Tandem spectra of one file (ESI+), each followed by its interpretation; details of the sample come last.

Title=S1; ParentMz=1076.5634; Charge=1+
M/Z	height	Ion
85.0288	13	C4H5O2+
95.0858	8	C7H11+
127.0390	10
145.0494	10	C6H9O4+
201.1634	7	C15H21+
205.0704	18	C8H13O6+
229.1947	8	C17H25+
417.3148	7	C30H41O+
435.3251	100	C30H43O2+
453.3357	28	C30H45O3+
END
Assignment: Ion C52H86NO22+, likely [M+NH4]+ of C52H82O22; structure open. (p = 0.99). Retention time: 327 s.

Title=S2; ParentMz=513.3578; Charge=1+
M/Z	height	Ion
95.0859	44	C7H11+
109.1014	12	C8H13+
121.1013	17	C9H13+
123.1169	13	C9H15+
147.1168	12	C11H15+
149.1324	17	C11H17+
177.1636	38	C13H21+
203.1793	20	C15H23+
407.3316	21	C29H43O+
435.3252	100	C30H43O2+ (loss of C2H6O3)
END
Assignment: The ion is C32H49O5+. (p = 1.00). Retention time: 327 s.

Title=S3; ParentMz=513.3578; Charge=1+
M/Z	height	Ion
95.0859	47	C7H11+
109.1014	15	C8H13+
121.1013	18	C9H13+
123.1170	14	C9H15+
149.1324	20	C11H17+
177.1636	49	C13H21+
203.1792	18	C15H23+
229.1948	14	C17H25+
407.3338	23
435.3248	100	C30H43O2+ (loss of C2H6O3)
END
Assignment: The ion is C32H49O5+. (p = 1.00). Retention time: 320 s.

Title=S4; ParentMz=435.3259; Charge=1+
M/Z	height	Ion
95.0858	13	C7H11+
109.1014	7	C8H13+
121.1012	7	C9H13+
145.1009	7	C11H13+
187.1478	8	C14H19+
215.1792	7	C16H23+
229.1947	11	C17H25+
253.1945	8	C19H25+
281.2259	7	C21H29+
435.3251	100	C30H43O2+ precursor
END
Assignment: The ion is C30H43O2+. (p = 1.00). Retention time: 326 s.

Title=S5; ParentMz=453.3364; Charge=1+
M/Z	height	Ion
95.0857	32	C7H11+
109.1014	13	C8H13+
135.1168	14	C10H15+
147.1164	17	C11H15+
159.1166	14	C12H15+
201.1640	18	C15H21+
215.1795	17	C16H23+
407.3315	12	C29H43O+ (loss of CH2O2)
435.3255	100	C30H43O2+ (loss of H2O)
453.3364	68	C30H45O3+ precursor
END
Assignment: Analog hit: Maslinic acid | CC1(C)CCC2(C(=O)O)CCC3(C)C(=CCC4C5(C)CC(O)C(O)C(C)(C)C5CCC43C)C2C1 | [M+H-H2O]+ | delta -2.0157 | -H2. That gives C30H45O3+. The link is tentative. Retention time: 320 s.

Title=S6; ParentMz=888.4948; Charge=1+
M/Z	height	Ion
85.0286	12	C4H5O2+
121.1012	13	C9H13+
145.0495	17	C6H9O4+
155.0706	23	C8H11O3+
187.1479	14	C14H19+
215.1778	14
229.1952	15	C17H25+
433.3095	44	C30H41O2+
451.3201	100	C30H43O3+
469.3321	30	C30H45O4+
END
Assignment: Ion C44H74NO17+, likely [M+NH4]+ of C44H70O17; structure open. Class: Steroids and steroid derivatives. (p = 0.94). Retention time: 316 s.

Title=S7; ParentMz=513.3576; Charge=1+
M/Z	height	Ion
73.0293	19	C3H5O2+
85.0291	17	C4H5O2+
95.0862	25	C7H11+
121.1016	17	C9H13+
177.1639	30	C13H21+
201.1643	13	C15H21+
203.1802	20	C15H23+
381.0675	13
407.3307	26	C29H43O+
435.3252	100	C30H43O2+ (loss of C2H6O3)
END
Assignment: The ion is C32H49O5+. (p = 0.96). Retention time: 317 s.

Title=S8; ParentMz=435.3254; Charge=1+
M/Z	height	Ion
95.0859	10	C7H11+
109.1013	7	C8H13+
145.1009	7	C11H13+
159.1165	6	C12H15+
185.1324	7	C14H17+
187.1480	8	C14H19+
215.1792	7	C16H23+
229.1948	10	C17H25+
253.1947	9	C19H25+
435.3253	100	C30H43O2+ precursor
END
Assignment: The ion is C30H43O2+. (p = 1.00). Retention time: 329 s.

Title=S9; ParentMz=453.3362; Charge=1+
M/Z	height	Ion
95.0859	32	C7H11+
109.1015	15	C8H13+
161.1323	15	C12H17+
175.1483	15	C13H19+
187.1482	16	C14H19+
215.1784	17
229.1944	18	C17H25+
291.1559	24
435.3253	100	C30H43O2+ (loss of H2O)
453.3361	76	C30H45O3+ precursor
END
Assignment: The ion is C30H45O3+. (p = 1.00). Retention time: 317 s.

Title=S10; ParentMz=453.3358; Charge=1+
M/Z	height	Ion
95.0859	33	C7H11+
109.1015	14	C8H13+
161.1322	15	C12H17+
177.0544	33
187.1474	13	C14H19+
201.1634	20	C15H21+
215.1795	16	C16H23+
229.1947	18
435.3252	100	C30H43O2+ (loss of H2O)
453.3359	75	C30H45O3+ precursor
END
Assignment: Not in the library, but it fragments like Betulonic acid (C=C(C)C1CCC2(C(=O)O)CCC3(C)C(CCC4C5(C)CCC(=O)C(C)(C)C5CCC43C)C12) offset by -2.0157 = -H2. Formula C30H44O3, [M+H]+. The scaffold is a hypothesis. Retention time: 328 s.

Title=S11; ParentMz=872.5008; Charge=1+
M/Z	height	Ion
95.0858	11	C7H11+
161.1322	7	C12H17+
187.1479	7	C14H19+
201.1635	11	C15H21+
215.1790	9	C16H23+
229.1947	10	C17H25+
407.3314	9	C29H43O+
417.3145	8	C30H41O+
435.3251	100	C30H43O2+
453.3356	30	C30H45O3+
END
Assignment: Ion C44H74NO16+, likely [M+NH4]+ of C44H70O16; structure open. (p = 0.96). Retention time: 322 s.

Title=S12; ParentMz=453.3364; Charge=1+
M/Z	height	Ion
95.0859	40	C7H11+
121.1012	15	C9H13+
161.1325	15	C12H17+
177.0544	26
187.1476	13	C14H19+
201.1635	21	C15H21+
215.1791	14	C16H23+
229.1941	14	C17H25+
435.3253	100	C30H43O2+ (loss of H2O)
453.3361	63	C30H45O3+ precursor
END
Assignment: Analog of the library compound (CC(CCCNc1ccc(O)cc1)C1CCC2C3CC(O)C4CC(O)CCC4(C)C3CCC12C); mass difference -17.0265, -H3N. That gives C30H45O3+. The link is tentative. Co-elutes with S11, which gives this ion as a fragment: possibly formed in the source. Retention time: 326 s.

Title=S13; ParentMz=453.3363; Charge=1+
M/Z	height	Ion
95.0843	26
147.1167	15	C11H15+
161.1323	14	C12H17+
187.1479	13	C14H19+
201.1635	19	C15H21+
215.1791	15	C16H23+
229.1947	17
407.3311	14	C29H43O+ (loss of CH2O2)
435.3251	100	C30H43O2+ (loss of H2O)
453.3359	67	C30H45O3+ precursor
END
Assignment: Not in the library, but it fragments like Betulonic acid (C=C(C)C1CCC2(C(=O)O)CCC3(C)C(CCC4C5(C)CCC(=O)C(C)(C)C5CCC43C)C12) offset by -2.0157 = -H2. Likely C30H44O3, observed as [M+H]+. The scaffold is a hypothesis. Possibly an in-source product of S11. Retention time: 323 s.

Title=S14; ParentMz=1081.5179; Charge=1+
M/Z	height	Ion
347.0943	24	C12H20NaO10+
697.3909	7	C38H58NaO10+
757.4120	17	C40H62NaO12+
1021.4969	3	C50H78NaO20+ (loss of C2H4O2)
1081.5166	100	C52H82NaO22+ precursor
END
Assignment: Ion C52H82NaO22+, likely [M+Na]+ of C52H82O22; structure open. Class: Prenol lipids. (p = 0.92). Retention time: 329 s.

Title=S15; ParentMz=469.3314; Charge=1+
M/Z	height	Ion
95.0859	33	C7H11+
127.0392	19
145.1013	20	C11H13+
213.1631	16	C16H21+
215.1790	17	C16H23+
229.1944	41	C17H25+
423.3243	20	C29H43O2+ (loss of CH2O2)
433.3093	83	C30H41O2+ (loss of 2 H2O)
451.3202	100	C30H43O3+ (loss of H2O)
469.3304	69	C30H45O4+ precursor
END
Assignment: Formula only (level 4): ion C30H45O4+; adduct uncertain. Retention time: 317 s.

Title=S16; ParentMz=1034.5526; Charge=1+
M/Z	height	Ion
85.0287	19	C4H5O2+
95.0859	7	C7H11+
109.0289	6	C6H5O2+
127.0389	14
145.0496	16	C6H9O4+
189.1644	7	C14H21+
205.0701	9	C8H13O6+
423.3256	29	C29H43O2+
435.3249	100	C30H43O2+
453.3339	21
END
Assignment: Ion C50H84NO21+, likely [M+NH4]+ of C50H80O21; structure open. (p = 0.93). Retention time: 320 s.

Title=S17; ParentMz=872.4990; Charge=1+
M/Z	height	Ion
95.0862	12	C7H11+
161.1328	7	C12H17+
187.1481	6	C14H19+
201.1646	10	C15H21+
213.1644	8	C16H21+
229.1947	9	C17H25+
407.3319	10	C29H43O+
417.3152	10	C30H41O+
435.3249	100	C30H43O2+
453.3377	27	C30H45O3+
END
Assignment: Ion C44H74NO16+, likely [M+NH4]+ of C44H70O16; structure open. (p = 0.96). Retention time: 325 s.

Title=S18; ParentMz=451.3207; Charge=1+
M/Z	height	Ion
95.0858	12	C7H11+
155.0702	7	C8H11O3+
159.1169	8	C12H15+
175.1477	7	C13H19+
187.1483	12	C14H19+
215.1790	7	C16H23+
229.1944	16	C17H25+
415.2999	7	C30H39O+ (loss of 2 H2O)
433.3099	53	C30H41O2+ (loss of H2O)
451.3204	100	C30H43O3+ precursor
END
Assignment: The ion is C30H43O3+. (p = 1.00). Retention time: 317 s.

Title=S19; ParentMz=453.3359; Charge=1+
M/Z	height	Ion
95.0859	28	C7H11+
159.1168	13	C12H15+
175.1480	13	C13H19+
185.1321	15	C14H17+
187.1480	14	C14H19+
201.1630	19	C15H21+
215.1785	17	C16H23+
229.1951	19	C17H25+
435.3252	100	C30H43O2+ (loss of H2O)
453.3362	74	C30H45O3+ precursor
END
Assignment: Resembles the [M+H-H2O]+ spectrum of Maslinic acid (CC1(C)CCC2(C(=O)O)CCC3(C)C(=CCC4C5(C)CC(O)C(O)C(C)(C)C5CCC43C)C2C1, m/z 455.3520); the precursor differs by -H2. Ion formula C30H45O3+. The scaffold is a hypothesis. Possibly an in-source product of S17. Retention time: 324 s.

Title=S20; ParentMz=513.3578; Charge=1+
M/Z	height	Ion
95.0858	49	C7H11+
109.1014	15	C8H13+
121.1011	18	C9H13+
147.1169	17	C11H15+
149.1319	16	C11H17+
177.1633	45	C13H21+
203.1793	20	C15H23+
215.1790	18	C16H23+
407.3328	23	C29H43O+
435.3256	100	C30H43O2+ (loss of C2H6O3)
END
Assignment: The ion is C32H49O5+. (p = 1.00). Retention time: 320 s.

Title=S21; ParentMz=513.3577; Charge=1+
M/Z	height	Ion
95.0859	46	C7H11+
109.1012	14	C8H13+
121.1013	22	C9H13+
123.1168	15	C9H15+
149.1324	19	C11H17+
177.1636	42	C13H21+
203.1793	21	C15H23+
229.1949	15	C17H25+
407.3301	18	C29H43O+
435.3254	100	C30H43O2+ (loss of C2H6O3)
END
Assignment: The ion is C32H49O5+. (p = 1.00). Retention time: 323 s.

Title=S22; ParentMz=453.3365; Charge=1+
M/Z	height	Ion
95.0859	39	C7H11+
109.1013	17	C8H13+
121.1012	15	C9H13+
161.1323	15	C12H17+
177.0544	49	C10H9O3+
201.1635	24	C15H21+
215.1793	16	C16H23+
229.1947	16	C17H25+
435.3253	100	C30H43O2+ (loss of H2O)
453.3359	61	C30H45O3+ precursor
END
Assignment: The ion is C30H45O3+. (p = 1.00). Retention time: 327 s.

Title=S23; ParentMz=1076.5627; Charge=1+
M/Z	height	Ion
85.0288	23	C4H5O2+
95.0858	9	C7H11+
97.0287	9	C5H5O2+
109.0286	12	C6H5O2+
127.0389	19
145.0494	22	C6H9O4+
205.0703	32	C8H13O6+
229.1947	8	C17H25+
435.3250	100	C30H43O2+
453.3358	28	C30H45O3+
END
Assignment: Ion C52H86NO22+, likely [M+NH4]+ of C52H82O22; structure open. (p = 0.99). Retention time: 329 s.

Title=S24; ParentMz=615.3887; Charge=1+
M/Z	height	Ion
85.0289	13	C4H5O2+
95.0859	9	C7H11+
161.1324	11	C12H17+
175.1478	9	C13H19+
187.1476	10	C14H19+
221.1532	18	C14H21O2+
229.1948	21	C17H25+
435.3251	100	C30H43O2+
453.3356	26	C30H45O3+
615.3925	11	C36H55O8+ precursor
END
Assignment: The ion is C36H55O8+. (p = 1.00). Retention time: 323 s.

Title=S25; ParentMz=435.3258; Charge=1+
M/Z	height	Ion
95.0858	12	C7H11+
109.1013	9	C8H13+
185.1322	10	C14H17+
187.1477	11	C14H19+
199.1476	7	C15H19+
213.1632	7	C16H21+
215.1791	8	C16H23+
229.1948	10	C17H25+
253.1945	9	C19H25+
435.3251	100	C30H43O2+ precursor
END
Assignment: The ion is C30H43O2+. (p = 1.00). Retention time: 322 s.

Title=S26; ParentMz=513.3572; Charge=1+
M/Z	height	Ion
95.0858	44	C7H11+
107.0859	15	C8H11+
121.1011	18	C9H13+
123.1169	15	C9H15+
149.1322	16	C11H17+
177.1637	36	C13H21+
203.1800	17	C15H23+
215.1795	14	C16H23+
229.1956	15	C17H25+
435.3251	100	C30H43O2+ (loss of C2H6O3)
END
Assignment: The ion is C32H49O5+. (p = 1.00). Retention time: 324 s.

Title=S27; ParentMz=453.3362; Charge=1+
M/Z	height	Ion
95.0859	28	C7H11+
109.1014	14	C8H13+
147.1168	15	C11H15+
159.1168	14	C12H15+
201.1630	18	C15H21+
215.1792	15	C16H23+
221.1528	14
229.1947	19	C17H25+
435.3251	100	C30H43O2+ (loss of H2O)
453.3360	71	C30H45O3+ precursor
END
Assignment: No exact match. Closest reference: Maslinic acid, CC1(C)CCC2(C(=O)O)CCC3(C)C(=CCC4C5(C)CC(O)C(O)C(C)(C)C5CCC43C)C2C1 ([M+H-H2O]+ 455.3520), shifted by -2.0157 (-H2). That gives C30H45O3+. The formula is firmer than the structure. Retention time: 316 s.

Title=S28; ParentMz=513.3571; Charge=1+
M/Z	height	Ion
95.0859	48	C7H11+
121.1013	17	C9H13+
123.1165	13	C9H15+
147.1168	14	C11H15+
149.1326	16	C11H17+
177.1636	46	C13H21+
203.1790	20	C15H23+
215.1794	14	C16H23+
407.3305	21	C29H43O+
435.3252	100	C30H43O2+ (loss of C2H6O3)
END
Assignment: The ion is C32H49O5+. (p = 1.00). Retention time: 328 s.

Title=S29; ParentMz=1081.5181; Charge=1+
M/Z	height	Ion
347.0941	34	C12H20NaO10+
397.4025	1
431.7458	1
436.8268	1
697.3914	6	C38H58NaO10+
757.4121	23	C40H62NaO12+
859.4454	2
919.4626	9	C46H72NaO17+
1021.4916	1
1081.5166	100	C52H82NaO22+ precursor
END
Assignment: Ion C52H82NaO22+, likely [M+Na]+ of C52H82O22; structure open. Class: Prenol lipids. (p = 0.91). Retention time: 328 s.

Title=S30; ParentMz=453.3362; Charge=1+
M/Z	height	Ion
95.0859	38	C7H11+
121.1012	13	C9H13+
147.1167	14	C11H15+
161.1321	15	C12H17+
185.1326	14	C14H17+
187.1478	15	C14H19+
201.1629	21
229.1953	17	C17H25+
435.3261	100	C30H43O2+ (loss of H2O)
453.3355	71	C30H45O3+ precursor
END
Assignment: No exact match. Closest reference: Maslinic acid, CC1(C)CCC2(C(=O)O)CCC3(C)C(=CCC4C5(C)CC(O)C(O)C(C)(C)C5CCC43C)C2C1 ([M+H-H2O]+ 455.3520), shifted by -2.0157 (-H2). Ion formula C30H45O3+. The formula is firmer than the structure. Possibly an in-source product of S24. Retention time: 321 s.

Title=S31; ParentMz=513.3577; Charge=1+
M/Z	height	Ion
95.0859	51	C7H11+
121.1014	21	C9H13+
123.1171	18	C9H15+
149.1323	16	C11H17+
177.1637	47	C13H21+
201.1631	12	C15H21+
203.1786	24	C15H23+
229.1939	13
407.3308	21	C29H43O+
435.3250	100	C30H43O2+ (loss of C2H6O3)
END
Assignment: The ion is C32H49O5+. (p = 1.00). Retention time: 326 s.

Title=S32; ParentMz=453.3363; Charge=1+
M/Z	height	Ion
95.0860	24	C7H11+
121.1010	12	C9H13+
147.1166	14	C11H15+
161.1321	13	C12H17+
187.1479	12	C14H19+
201.1632	16	C15H21+
215.1790	13	C16H23+
229.1950	17	C17H25+
435.3253	100	C30H43O2+ (loss of H2O)
453.3356	64	C30H45O3+ precursor
END
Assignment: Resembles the [M+H-H2O]+ spectrum of Maslinic acid (CC1(C)CCC2(C(=O)O)CCC3(C)C(=CCC4C5(C)CC(O)C(O)C(C)(C)C5CCC43C)C2C1, m/z 455.3520); the precursor differs by -H2. Ion formula C30H45O3+. The link is tentative. Retention time: 322 s.

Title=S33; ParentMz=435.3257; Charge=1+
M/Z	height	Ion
95.0859	12	C7H11+
109.1013	7	C8H13+
145.1010	6	C11H13+
159.1167	6	C12H15+
187.1479	8	C14H19+
201.1633	6	C15H21+
213.1632	6	C16H21+
229.1948	10	C17H25+
253.1950	9	C19H25+
435.3252	100	C30H43O2+ precursor
END
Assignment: The ion is C30H43O2+. (p = 1.00). Retention time: 328 s.

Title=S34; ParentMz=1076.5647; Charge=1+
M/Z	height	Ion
85.0288	17	C4H5O2+
95.0859	10	C7H11+
109.0286	11	C6H5O2+
127.0390	16
145.0494	13	C6H9O4+
201.1634	8	C15H21+
205.0705	32	C8H13O6+
229.1947	8	C17H25+
435.3252	100	C30H43O2+
453.3359	26	C30H45O3+
END
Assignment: Ion C52H86NO22+, likely [M+NH4]+ of C52H82O22; structure open. (p = 0.99). Retention time: 326 s.

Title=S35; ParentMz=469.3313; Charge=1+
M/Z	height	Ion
95.0860	20	C7H11+
121.1013	23	C9H13+
127.0387	20
215.1791	21	C16H23+
219.1376	19	C14H19O2+
229.1945	61	C17H25+
247.2058	17	C17H27O+
433.3095	60	C30H41O2+ (loss of 2 H2O)
451.3203	100	C30H43O3+ (loss of H2O)
469.3316	80	C30H45O4+ precursor
END
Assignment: The ion is C30H45O4+. (p = 1.00). Retention time: 316 s.

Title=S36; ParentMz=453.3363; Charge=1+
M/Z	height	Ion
81.0704	12	C6H9+
95.0859	25	C7H11+
109.1014	17	C8H13+
121.1013	14	C9H13+
161.1326	13	C12H17+
187.1482	12	C14H19+
201.1630	18	C15H21+
407.3300	12	C29H43O+ (loss of CH2O2)
435.3250	100	C30H43O2+ (loss of H2O)
453.3356	76	C30H45O3+ precursor
END
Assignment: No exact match. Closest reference: Maslinic acid, CC1(C)CCC2(C(=O)O)CCC3(C)C(=CCC4C5(C)CC(O)C(O)C(C)(C)C5CCC43C)C2C1 ([M+H-H2O]+ 455.3520), shifted by -2.0157 (-H2). That gives C30H45O3+. The scaffold is a hypothesis. Retention time: 319 s.

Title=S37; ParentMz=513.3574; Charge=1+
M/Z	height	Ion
95.0858	39	C7H11+
121.1015	18	C9H13+
123.1169	14	C9H15+
135.1167	14	C10H15+
149.1323	17	C11H17+
177.1641	39	C13H21+
203.1791	24	C15H23+
229.1952	15	C17H25+
407.3305	14	C29H43O+
435.3250	100	C30H43O2+ (loss of C2H6O3)
END
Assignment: The ion is C32H49O5+. (p = 1.00). Retention time: 316 s.

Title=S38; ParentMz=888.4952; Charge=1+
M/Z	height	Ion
85.0289	15	C4H5O2+
95.0856	11	C7H11+
145.0492	10	C6H9O4+
155.0703	25	C8H11O3+
163.0594	11	C6H11O5+
219.1375	11	C14H19O2+
229.1951	14	C17H25+
433.3092	44	C30H41O2+
451.3206	100	C30H43O3+
469.3304	30	C30H45O4+
END
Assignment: Ion C44H74NO17+, likely [M+NH4]+ of C44H70O17; structure open. Class: Steroids and steroid derivatives. (p = 0.97). Retention time: 316 s.

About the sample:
Organism: Hechtia texensis
MS platform: Orbitrap Fusion
Setting: botanical garden, adult live plants
Material: flower
Data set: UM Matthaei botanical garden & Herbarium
Tags: Plant peptides
MassIVE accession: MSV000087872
